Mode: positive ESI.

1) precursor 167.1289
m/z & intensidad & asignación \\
59.0611 & 14 & C2H7N2+ \\
85.0765 & 14 & C4H9N2+ \\
109.0763 & 23 & C6H9N2+ \\
111.0919 & 23 & C6H11N2+ \\
124.0870 & 28 & C6H10N3+ \\
125.0822 & 100 & C5H9N4+ \\
126.1026 & 15 & C6H12N3+ \\
149.0708 & 11 &  \\
150.1025 & 28 & C8H12N3+ \\
167.1290 & 26 & C8H15N4+ (precursor) \\
Assignment: The ion is C8H15N4+. tR 493 s.

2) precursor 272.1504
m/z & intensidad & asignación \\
88.0761 & 6 & C4H10NO+ \\
110.0715 & 7 & C5H8N3+ \\
118.0864 & 11 &  \\
124.0869 & 39 & C6H10N3+ \\
149.0708 & 9 & C8H9N2O+ \\
189.1131 & 19 & C10H13N4+ \\
230.1397 & 56 & C12H16N5+ \\
231.1238 & 25 & C12H15N4O+ \\
231.1430 & 7 &  \\
272.1501 & 100 & C14H18N5O+ (precursor) \\
Assignment: The ion is C14H18N5O+. This ion alone may not settle the call. tR 495 s.

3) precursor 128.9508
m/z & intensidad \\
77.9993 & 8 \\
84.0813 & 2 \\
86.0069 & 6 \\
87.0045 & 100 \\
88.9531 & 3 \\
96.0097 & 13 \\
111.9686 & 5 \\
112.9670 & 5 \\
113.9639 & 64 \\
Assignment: No annotation. tR 503 s.

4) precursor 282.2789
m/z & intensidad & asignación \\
55.0550 & 10 & C4H7+ \\
57.0706 & 18 & C4H9+ \\
60.0451 & 20 & C2H6NO+ \\
69.0705 & 29 & C5H9+ \\
71.0861 & 16 & C5H11+ \\
83.0860 & 30 & C6H11+ \\
97.1015 & 24 & C7H13+ \\
111.1170 & 12 & C8H15+ \\
240.2682 & 45 & C16H34N+ \\
282.2787 & 100 & C18H36NO+ (precursor) \\
Assignment: The ion is C18H36NO+. tR 505 s.
Structure candidates, most likely first: N-[(E)-hexadec-2-enyl]acetamide, CCCCCCCCCCCCCC=CCNC(C)=O as [M+H]+, p=0.44; N-[(2S,3R)-3-hydroxyhexadecan-2-yl]acetamide, CCCCCCCCCCCCCC(O)C(C)NC(C)=O as [M+H-H2O]+, p=0.08; other, p=0.48

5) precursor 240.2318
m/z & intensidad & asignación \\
55.0550 & 15 & C4H7+ \\
57.0706 & 9 & C4H9+ \\
60.0451 & 24 & C2H6NO+ \\
69.0705 & 44 & C5H9+ \\
83.0860 & 26 & C6H11+ \\
97.1016 & 25 & C7H13+ \\
111.1171 & 22 & C8H15+ \\
159.9690 & 11 &  \\
198.2215 & 46 & C13H28N+ \\
240.2319 & 100 & C15H30NO+ (precursor) \\
Assignment: The ion is C15H30NO+. tR 500 s.

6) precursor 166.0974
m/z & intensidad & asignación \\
59.0611 & 4 & C2H7N2+ \\
83.0609 & 7 & C4H7N2+ \\
107.0607 & 3 &  \\
124.0870 & 100 & C6H10N3+ \\
125.0710 & 23 & C6H9N2O+ \\
125.0822 & 8 &  \\
125.0902 & 8 &  \\
148.0868 & 5 & C8H10N3+ \\
149.0708 & 4 & C8H9N2O+ \\
166.0974 & 40 & C8H12N3O+ (precursor) \\
Assignment: The ion is C8H12N3O+. tR 495 s.

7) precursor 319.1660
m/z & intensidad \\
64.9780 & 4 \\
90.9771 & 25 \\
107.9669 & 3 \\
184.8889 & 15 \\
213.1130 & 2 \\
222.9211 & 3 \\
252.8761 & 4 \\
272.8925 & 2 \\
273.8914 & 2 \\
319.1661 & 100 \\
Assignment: Not annotated. tR 499 s.

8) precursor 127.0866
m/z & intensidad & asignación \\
59.0611 & 64 & C2H7N2+ \\
69.0342 & 18 & C4H5O+ \\
70.0658 & 21 & C4H8N+ \\
85.0482 & 15 &  \\
85.0766 & 20 & C4H9N2+ \\
86.0606 & 19 & C4H8NO+ \\
86.0969 & 27 &  \\
109.0762 & 13 & C6H9N2+ \\
111.0919 & 16 &  \\
127.0866 & 100 & C6H11N2O+ (precursor) \\
Assignment: The ion is C6H11N2O+. tR 497 s.

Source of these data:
Species: Homo sapiens
MS platform: Q Exactive
Sample metadata: material: blood plasma
Project: U19 ADNI Go Baseline Metabolomic Samples
Keywords: plasma
MassIVE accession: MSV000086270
